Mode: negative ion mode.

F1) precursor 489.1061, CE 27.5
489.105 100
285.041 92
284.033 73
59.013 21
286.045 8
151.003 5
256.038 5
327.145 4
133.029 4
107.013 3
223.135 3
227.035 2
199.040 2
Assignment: Ion C23H21O12-, likely [M-H]- of C23H22O12; structure open. Class: Flavonoids. (p = 1.00).
Peaks: 489.105: C23H21O12- precursor; 285.041: C15H9O6-; 284.033: C15H8O6-•

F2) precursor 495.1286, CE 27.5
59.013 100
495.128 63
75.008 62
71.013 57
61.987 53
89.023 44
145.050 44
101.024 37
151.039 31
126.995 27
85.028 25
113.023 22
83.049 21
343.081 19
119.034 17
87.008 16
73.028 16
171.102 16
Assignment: No confident match or formula.

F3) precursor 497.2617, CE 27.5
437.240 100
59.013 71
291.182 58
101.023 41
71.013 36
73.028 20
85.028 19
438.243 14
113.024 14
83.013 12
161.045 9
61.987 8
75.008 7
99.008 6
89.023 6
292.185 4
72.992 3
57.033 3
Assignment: No annotation.

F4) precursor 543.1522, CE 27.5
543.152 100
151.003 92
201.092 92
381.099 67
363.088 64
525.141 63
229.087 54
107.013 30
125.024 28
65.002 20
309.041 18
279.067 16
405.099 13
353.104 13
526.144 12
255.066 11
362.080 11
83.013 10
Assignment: Ion C27H27O12-, likely [M-H]- of C27H28O12; structure open. (p = 0.99).
Peaks: 543.152: C27H27O12- precursor; 525.141: C27H25O11- (H2O lost); 405.099: C23H17O7-; 381.099: C21H17O7-; 363.088: C21H15O6-; 362.080: C21H14O6-•; 353.104: C20H17O6-; 309.041: C17H9O6-; 279.067: C17H11O4-; 255.066: C15H11O4-; 229.087: C14H13O3-; 201.092: C13H13O2-

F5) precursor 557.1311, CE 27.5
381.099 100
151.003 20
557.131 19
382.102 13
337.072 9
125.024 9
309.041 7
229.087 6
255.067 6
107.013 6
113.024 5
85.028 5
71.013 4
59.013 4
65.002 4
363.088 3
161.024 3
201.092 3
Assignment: Ion C27H25O13-, likely [M-H]- of C27H26O13; structure open. (p = 0.93).
Peaks: 557.131: C27H25O13- precursor; 381.099: C21H17O7-; 337.072: C19H13O6-; 309.041: C17H9O6-; 255.067: C15H11O4-; 229.087: C14H13O3-

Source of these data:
Organism listed for the study: Causonis japonica
Instrument: Q Exactive
Project: Reference metabolome of Causonis japonica, several tissues, redundant spectra removed
